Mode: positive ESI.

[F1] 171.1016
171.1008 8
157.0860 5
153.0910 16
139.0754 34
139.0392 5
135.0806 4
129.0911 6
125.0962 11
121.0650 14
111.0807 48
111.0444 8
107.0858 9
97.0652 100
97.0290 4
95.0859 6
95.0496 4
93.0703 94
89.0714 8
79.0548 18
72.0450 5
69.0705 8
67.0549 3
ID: Assigned ions: 153.0910 C9H13O2+, 139.0754 C8H11O2+, 111.0807 C7H11O+, 97.0652 C6H9O+, 93.0703 C7H9+, 79.0548 C6H7+. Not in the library, but it fragments like Methyl jasmonate (CCC=CCC1C(=O)CCC1CC(=O)OC) offset by -54.0470 = -C4H6. Ion C9H15O3+, neutral C9H14O3. The formula is firmer than the structure. It comes off at 3.6 min.

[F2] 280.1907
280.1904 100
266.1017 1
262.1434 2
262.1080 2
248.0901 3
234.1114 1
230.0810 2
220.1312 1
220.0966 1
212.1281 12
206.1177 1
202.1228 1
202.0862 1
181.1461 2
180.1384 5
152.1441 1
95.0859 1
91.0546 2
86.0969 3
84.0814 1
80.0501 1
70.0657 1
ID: Main product ions: 212.1281 C11H18NO3+, 206.1177 C12H16NO2+, 180.1384 C11H18NO+, 91.0546 C7H7+, 86.0969 C5H12N+, 80.0501 C5H6N+. Ion formula probably C16H26NO3+. It comes off at 3.6 min.

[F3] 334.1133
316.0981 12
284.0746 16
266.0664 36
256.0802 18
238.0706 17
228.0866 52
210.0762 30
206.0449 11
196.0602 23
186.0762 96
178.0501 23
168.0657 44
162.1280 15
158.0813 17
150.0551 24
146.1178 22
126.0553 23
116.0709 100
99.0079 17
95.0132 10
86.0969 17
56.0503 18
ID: Fragments: 266.0664 C12H12NO6+, 228.0866 C10H14NO5+, 210.0762 C10H12NO4+, 186.0762 C8H12NO4+, 168.0657 C8H10NO3+, 116.0709 C5H10NO2+. Ion formula probably C13H20NO9+. It comes off at 3.6 min.

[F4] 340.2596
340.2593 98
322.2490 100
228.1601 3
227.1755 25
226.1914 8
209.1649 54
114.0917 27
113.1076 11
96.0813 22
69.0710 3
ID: Peaks explained: 322.2490 C18H32N3O2+, 227.1755 C12H23N2O2+, 209.1649 C12H21N2O+, 114.0917 C6H12NO+. The ion is C18H34N3O3+. Likely class: Lactams. It comes off at 3.9 min.

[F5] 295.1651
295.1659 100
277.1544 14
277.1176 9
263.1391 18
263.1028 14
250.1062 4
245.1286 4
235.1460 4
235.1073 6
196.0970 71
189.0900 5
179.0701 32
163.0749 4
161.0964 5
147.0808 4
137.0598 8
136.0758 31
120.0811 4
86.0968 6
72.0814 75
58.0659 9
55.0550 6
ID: Main product ions: 263.1391 C14H19N2O3+, 196.0970 C10H14NO3+, 179.0701 C10H11O3+, 136.0758 C8H10NO+, 72.0814 C4H10N+, 58.0659 C3H8N+. C15H23N2O4+; most likely C15H22N2O4 as [M+H]+. No structure assigned. Likely class: Carboxylic acids and derivatives. It comes off at 3.7 min.
Ranked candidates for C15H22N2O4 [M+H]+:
COC(=O)C(Cc1ccc(O)cc1)NC(=O)C(N)C(C)C: 14%
other: 86%

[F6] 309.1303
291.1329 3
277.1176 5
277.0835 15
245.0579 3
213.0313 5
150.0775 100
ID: C12H17N6O4+; most likely C12H16N6O4 as [M+H]+. No structure assigned. Likely class: Purine nucleosides. It comes off at 3.8 min.
Ranked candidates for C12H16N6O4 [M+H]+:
CNC(=O)C1OC(n2cnc3c(NC)ncnc32)C(O)C1O: 27%
other: 73%

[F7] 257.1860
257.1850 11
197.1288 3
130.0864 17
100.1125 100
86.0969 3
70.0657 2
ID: Fragment formulas: 130.0864 C6H12NO2+, 100.1125 C6H14N+. C13H25N2O3+; most likely C13H24N2O3 as [M+H]+. No structure assigned. Likely class: Carboxylic acids and derivatives. It comes off at 3.7 min.
Ranked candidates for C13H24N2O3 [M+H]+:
CCC(C)C(NC)C(=O)N1CCCC1C(=O)OC (in silico): 12%
other: 88%

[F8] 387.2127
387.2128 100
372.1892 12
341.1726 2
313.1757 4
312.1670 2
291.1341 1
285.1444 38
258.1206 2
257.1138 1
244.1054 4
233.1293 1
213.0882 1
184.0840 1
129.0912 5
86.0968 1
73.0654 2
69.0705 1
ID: No annotation. It comes off at 3.7 min.

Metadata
Source given for the study: environmental samples
Method: laboratory 7
Extract: PPL solid-phase extraction
Material: algae extract 45% in marine DOM
Dataset: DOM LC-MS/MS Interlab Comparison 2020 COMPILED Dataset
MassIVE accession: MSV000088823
